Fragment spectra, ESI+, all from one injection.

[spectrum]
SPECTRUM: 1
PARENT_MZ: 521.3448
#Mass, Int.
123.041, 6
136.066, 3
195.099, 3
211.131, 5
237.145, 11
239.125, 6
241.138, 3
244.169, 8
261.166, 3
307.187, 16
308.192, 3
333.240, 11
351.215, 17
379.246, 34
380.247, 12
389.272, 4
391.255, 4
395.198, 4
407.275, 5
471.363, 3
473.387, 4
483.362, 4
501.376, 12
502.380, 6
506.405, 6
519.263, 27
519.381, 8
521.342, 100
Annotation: Unassigned. Retention time: 9.0 min.

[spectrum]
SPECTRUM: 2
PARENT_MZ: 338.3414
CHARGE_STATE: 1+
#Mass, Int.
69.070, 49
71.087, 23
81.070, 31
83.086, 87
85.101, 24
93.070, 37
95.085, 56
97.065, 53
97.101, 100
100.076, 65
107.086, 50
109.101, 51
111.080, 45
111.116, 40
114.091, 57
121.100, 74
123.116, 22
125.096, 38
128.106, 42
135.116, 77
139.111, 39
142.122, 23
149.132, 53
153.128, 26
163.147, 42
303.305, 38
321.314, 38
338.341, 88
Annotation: Composition C22H44NO+; not identified further. Likely class: Fatty Acyls. Retention time: 10.0 min.
Fragment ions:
  m/z 338.341 C22H44NO+ (precursor)
  m/z 321.314 C22H41O+ (loss of NH3)
  m/z 303.305 C22H39+ (loss of H2O + NH3)
  m/z 163.147 C12H19+
  m/z 153.128 C10H17O+
  m/z 149.132 C11H17+
  m/z 142.122 C8H16NO+
  m/z 139.111 C9H15O+
  m/z 135.116 C10H15+
  m/z 128.106 C7H14NO+
  m/z 125.096 C8H13O+
  m/z 123.116 C9H15+
  m/z 121.100 C9H13+
  m/z 114.091 C6H12NO+
  m/z 111.116 C8H15+
  m/z 111.080 C7H11O+
  m/z 109.101 C8H13+
  m/z 107.086 C8H11+
  m/z 100.076 C5H10NO+
  m/z 97.101 C7H13+
  m/z 97.065 C6H9O+
  m/z 95.085 C7H11+
  m/z 93.070 C7H9+
  m/z 85.101 C6H13+
  m/z 83.086 C6H11+
  m/z 81.070 C6H9+
  m/z 69.070 C5H9+

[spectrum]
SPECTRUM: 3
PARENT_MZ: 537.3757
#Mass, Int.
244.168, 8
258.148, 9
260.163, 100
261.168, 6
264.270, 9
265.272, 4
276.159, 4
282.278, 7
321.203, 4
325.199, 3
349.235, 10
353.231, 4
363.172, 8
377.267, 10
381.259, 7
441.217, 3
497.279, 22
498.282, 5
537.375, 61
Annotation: No confident match or formula. Retention time: 9.9 min.

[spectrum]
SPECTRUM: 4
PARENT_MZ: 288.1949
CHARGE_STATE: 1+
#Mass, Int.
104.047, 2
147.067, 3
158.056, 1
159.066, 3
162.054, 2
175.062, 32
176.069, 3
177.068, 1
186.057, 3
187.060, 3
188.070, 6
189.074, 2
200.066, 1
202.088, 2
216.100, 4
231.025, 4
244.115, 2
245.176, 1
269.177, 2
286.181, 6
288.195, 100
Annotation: Composition C18H26NO2+; not identified further. Likely class: Quinolines and derivatives. Retention time: 9.9 min.
Fragment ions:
  m/z 288.195 C18H26NO2+ (precursor)
  m/z 216.100 C13H14NO2+ (loss of C5H12)
  m/z 188.070 C11H10NO2+
  m/z 176.069 C10H10NO2+
  m/z 175.062 C10H9NO2+•
  m/z 162.054 C9H8NO2+

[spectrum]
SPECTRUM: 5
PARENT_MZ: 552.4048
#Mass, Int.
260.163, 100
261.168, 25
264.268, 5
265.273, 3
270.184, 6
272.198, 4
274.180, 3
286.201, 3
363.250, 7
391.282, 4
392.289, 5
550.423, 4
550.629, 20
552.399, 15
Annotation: No confident match or formula. Retention time: 10.1 min.

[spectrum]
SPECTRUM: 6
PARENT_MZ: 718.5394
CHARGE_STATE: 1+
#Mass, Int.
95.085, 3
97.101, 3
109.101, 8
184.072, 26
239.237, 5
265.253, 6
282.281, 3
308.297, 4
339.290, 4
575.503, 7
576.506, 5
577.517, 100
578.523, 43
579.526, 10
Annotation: Composition C39H77NO8P+; not identified further. Likely class: Glycerophospholipids. Retention time: 9.0 min.
Fragment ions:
  m/z 577.517 C37H69O4+
  m/z 576.506 C33H71NO4P+
  m/z 575.503 C37H67O4+
  m/z 265.253 C18H33O+
  m/z 239.237 C16H31O+
  m/z 184.072 C5H15NO4P+
  m/z 109.101 C8H13+

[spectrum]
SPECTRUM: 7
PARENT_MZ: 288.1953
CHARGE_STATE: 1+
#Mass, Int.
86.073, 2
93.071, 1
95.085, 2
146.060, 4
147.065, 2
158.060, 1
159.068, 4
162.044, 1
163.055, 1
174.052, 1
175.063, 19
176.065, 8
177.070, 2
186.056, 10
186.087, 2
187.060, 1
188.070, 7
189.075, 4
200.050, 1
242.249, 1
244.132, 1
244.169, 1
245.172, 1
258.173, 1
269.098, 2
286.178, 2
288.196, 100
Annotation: Composition C18H26NO2+; not identified further. Likely class: Quinolines and derivatives. Retention time: 10.3 min.
Fragment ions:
  m/z 288.196 C18H26NO2+ (precursor)
  m/z 244.169 C16H22NO+ (loss of C2H4O)
  m/z 244.132 C15H18NO2+ (loss of C3H8)
  m/z 188.070 C11H10NO2+
  m/z 175.063 C10H9NO2+•
  m/z 159.068 C10H9NO+•
  m/z 158.060 C10H8NO+
  m/z 146.060 C9H8NO+
  m/z 95.085 C7H11+

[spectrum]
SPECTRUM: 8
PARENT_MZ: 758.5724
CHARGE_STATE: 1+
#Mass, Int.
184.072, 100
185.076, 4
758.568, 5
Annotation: Lipid PC 34:2 (C42H80NO8P, [M+H]+); chains and positions are not fixed. Retention time: 9.6 min.
Fragment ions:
  m/z 758.568 C42H81NO8P+ (precursor)
  m/z 184.072 C5H15NO4P+

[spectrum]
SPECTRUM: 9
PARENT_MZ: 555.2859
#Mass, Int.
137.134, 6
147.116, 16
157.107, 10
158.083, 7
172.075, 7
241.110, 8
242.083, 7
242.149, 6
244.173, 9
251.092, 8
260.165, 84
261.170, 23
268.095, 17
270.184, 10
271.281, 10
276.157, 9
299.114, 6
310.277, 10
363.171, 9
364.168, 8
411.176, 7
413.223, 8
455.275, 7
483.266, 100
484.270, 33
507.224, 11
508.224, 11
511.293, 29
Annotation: Unassigned. Retention time: 8.8 min.

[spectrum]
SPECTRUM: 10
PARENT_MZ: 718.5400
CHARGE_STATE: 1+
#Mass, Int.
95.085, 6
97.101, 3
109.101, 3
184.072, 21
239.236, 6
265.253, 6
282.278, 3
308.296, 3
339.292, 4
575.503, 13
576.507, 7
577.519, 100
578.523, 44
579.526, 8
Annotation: Composition C39H77NO8P+; not identified further. Likely class: Glycerophospholipids. Retention time: 9.4 min.
Fragment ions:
  m/z 577.519 C37H69O4+
  m/z 576.507 C33H71NO4P+
  m/z 575.503 C37H67O4+
  m/z 265.253 C18H33O+
  m/z 239.236 C16H31O+
  m/z 184.072 C5H15NO4P+
  m/z 95.085 C7H11+

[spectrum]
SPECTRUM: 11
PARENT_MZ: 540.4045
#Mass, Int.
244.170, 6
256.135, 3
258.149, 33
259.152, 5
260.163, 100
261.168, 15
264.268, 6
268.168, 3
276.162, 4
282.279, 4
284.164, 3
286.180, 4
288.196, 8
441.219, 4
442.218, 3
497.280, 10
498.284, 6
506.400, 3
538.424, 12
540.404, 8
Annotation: Unassigned. Retention time: 10.2 min.

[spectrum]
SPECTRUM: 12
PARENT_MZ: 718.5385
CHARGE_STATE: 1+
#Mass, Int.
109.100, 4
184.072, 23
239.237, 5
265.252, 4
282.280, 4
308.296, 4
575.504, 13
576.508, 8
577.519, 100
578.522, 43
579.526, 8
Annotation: Composition C39H77NO8P+; not identified further. Retention time: 9.5 min.
Fragment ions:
  m/z 577.519 C37H69O4+
  m/z 576.508 C33H71NO4P+
  m/z 575.504 C37H67O4+
  m/z 308.296 C20H38NO+
  m/z 265.252 C18H33O+
  m/z 239.237 C16H31O+
  m/z 184.072 C5H15NO4P+

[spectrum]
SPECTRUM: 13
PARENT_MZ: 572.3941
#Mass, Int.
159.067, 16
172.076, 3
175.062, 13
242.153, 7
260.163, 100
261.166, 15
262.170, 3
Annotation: Unknown. Retention time: 10.3 min.

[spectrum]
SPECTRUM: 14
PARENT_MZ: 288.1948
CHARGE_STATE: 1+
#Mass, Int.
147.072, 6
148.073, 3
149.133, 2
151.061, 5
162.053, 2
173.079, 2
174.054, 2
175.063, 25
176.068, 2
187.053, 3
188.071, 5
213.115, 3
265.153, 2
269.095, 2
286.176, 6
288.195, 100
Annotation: Composition C18H26NO2+; not identified further. Likely class: Quinolines and derivatives. Retention time: 9.4 min.
Fragment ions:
  m/z 288.195 C18H26NO2+ (precursor)
  m/z 213.115 C14H15NO+•
  m/z 188.071 C11H10NO2+
  m/z 175.063 C10H9NO2+•
  m/z 174.054 C10H8NO2+
  m/z 162.053 C9H8NO2+
  m/z 151.061 C8H9NO2+•
  m/z 149.133 C11H17+

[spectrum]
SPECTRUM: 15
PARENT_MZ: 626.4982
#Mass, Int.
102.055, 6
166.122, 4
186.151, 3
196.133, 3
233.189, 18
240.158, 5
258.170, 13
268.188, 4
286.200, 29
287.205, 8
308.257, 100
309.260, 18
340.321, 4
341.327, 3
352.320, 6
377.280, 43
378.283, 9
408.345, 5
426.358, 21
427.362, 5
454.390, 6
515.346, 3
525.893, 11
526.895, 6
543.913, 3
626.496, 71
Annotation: Unassigned. Retention time: 10.0 min.

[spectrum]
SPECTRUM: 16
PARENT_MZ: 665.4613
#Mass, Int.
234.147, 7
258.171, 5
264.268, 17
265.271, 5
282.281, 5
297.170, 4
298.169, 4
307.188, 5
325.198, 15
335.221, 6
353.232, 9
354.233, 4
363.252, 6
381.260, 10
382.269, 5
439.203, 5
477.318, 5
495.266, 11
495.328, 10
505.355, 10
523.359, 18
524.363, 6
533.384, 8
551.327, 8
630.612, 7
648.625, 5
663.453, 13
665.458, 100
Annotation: Unassigned. Retention time: 10.2 min.

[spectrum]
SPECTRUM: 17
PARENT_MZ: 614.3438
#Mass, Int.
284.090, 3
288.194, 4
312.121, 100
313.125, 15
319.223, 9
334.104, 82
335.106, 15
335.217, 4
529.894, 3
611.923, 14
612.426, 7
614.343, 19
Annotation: No annotation. Retention time: 10.0 min.

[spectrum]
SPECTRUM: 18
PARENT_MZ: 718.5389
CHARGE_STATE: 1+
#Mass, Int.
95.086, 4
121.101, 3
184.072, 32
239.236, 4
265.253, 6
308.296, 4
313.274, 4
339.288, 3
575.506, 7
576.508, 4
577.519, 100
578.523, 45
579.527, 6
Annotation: Composition C39H77NO8P+; not identified further. Likely class: Glycerophospholipids. Retention time: 9.1 min.
Fragment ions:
  m/z 577.519 C37H69O4+
  m/z 576.508 C33H71NO4P+
  m/z 265.253 C18H33O+
  m/z 239.236 C16H31O+
  m/z 184.072 C5H15NO4P+
  m/z 95.086 C7H11+

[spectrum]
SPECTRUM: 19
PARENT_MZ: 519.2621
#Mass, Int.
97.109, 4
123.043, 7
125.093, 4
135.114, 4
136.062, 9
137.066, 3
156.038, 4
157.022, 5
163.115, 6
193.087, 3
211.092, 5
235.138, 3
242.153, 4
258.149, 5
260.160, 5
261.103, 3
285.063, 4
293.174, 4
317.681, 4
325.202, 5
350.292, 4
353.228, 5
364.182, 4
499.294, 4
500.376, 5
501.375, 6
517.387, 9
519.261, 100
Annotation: Unknown. Retention time: 9.6 min.

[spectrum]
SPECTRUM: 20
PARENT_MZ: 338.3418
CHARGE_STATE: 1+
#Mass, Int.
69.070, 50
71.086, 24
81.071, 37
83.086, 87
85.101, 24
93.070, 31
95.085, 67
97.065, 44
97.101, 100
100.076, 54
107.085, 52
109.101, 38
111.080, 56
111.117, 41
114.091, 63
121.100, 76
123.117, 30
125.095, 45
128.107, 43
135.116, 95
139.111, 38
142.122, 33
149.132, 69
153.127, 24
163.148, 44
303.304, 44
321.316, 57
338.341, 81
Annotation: Lipid FA 22:1 amide (C22H43NO, [M+H]+), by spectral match. Retention time: 9.9 min.
Fragment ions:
  m/z 338.341 C22H44NO+ (precursor)
  m/z 321.316 C22H41O+ (loss of NH3)
  m/z 303.304 C22H39+ (loss of H2O + NH3)
  m/z 163.148 C12H19+
  m/z 153.127 C10H17O+
  m/z 149.132 C11H17+
  m/z 142.122 C8H16NO+
  m/z 139.111 C9H15O+
  m/z 135.116 C10H15+
  m/z 128.107 C7H14NO+
  m/z 125.095 C8H13O+
  m/z 123.117 C9H15+
  m/z 121.100 C9H13+
  m/z 114.091 C6H12NO+
  m/z 111.117 C8H15+
  m/z 111.080 C7H11O+
  m/z 109.101 C8H13+
  m/z 107.085 C8H11+
  m/z 100.076 C5H10NO+
  m/z 97.101 C7H13+
  m/z 97.065 C6H9O+
  m/z 95.085 C7H11+
  m/z 93.070 C7H9+
  m/z 85.101 C6H13+
  m/z 83.086 C6H11+
  m/z 81.071 C6H9+
  m/z 71.086 C5H11+
  m/z 69.070 C5H9+

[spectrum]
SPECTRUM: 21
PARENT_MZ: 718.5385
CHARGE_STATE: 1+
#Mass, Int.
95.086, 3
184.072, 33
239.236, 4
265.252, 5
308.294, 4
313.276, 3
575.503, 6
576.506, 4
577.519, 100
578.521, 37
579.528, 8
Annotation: Composition C39H77NO8P+; not identified further. Likely class: Glycerophospholipids. Retention time: 9.1 min.
Fragment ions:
  m/z 577.519 C37H69O4+
  m/z 576.506 C33H71NO4P+
  m/z 575.503 C37H67O4+
  m/z 265.252 C18H33O+
  m/z 239.236 C16H31O+
  m/z 184.072 C5H15NO4P+

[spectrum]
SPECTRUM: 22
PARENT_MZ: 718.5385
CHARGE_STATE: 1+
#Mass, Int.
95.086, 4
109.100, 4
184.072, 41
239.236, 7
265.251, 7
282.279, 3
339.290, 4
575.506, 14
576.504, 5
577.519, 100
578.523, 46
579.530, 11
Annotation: Composition C39H77NO8P+; not identified further. Likely class: Glycerophospholipids. Retention time: 9.1 min.
Fragment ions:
  m/z 579.530 C37H71O4+
  m/z 577.519 C37H69O4+
  m/z 575.506 C37H67O4+
  m/z 265.251 C18H33O+
  m/z 239.236 C16H31O+
  m/z 184.072 C5H15NO4P+
  m/z 109.100 C8H13+
  m/z 95.086 C7H11+

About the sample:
Sample origin: Pseudomonas aeruginosa
MS platform: impact
Study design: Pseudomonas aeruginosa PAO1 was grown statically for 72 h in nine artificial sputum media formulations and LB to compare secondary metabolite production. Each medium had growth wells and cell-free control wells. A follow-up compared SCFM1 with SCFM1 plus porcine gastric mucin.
Sample: strain: PAO1; time: 72 h; medium: Soothill artificial sputum medium; setting: static 24-well plate, 37 C; porcine gastric mucin % w/v: 0.5
Title: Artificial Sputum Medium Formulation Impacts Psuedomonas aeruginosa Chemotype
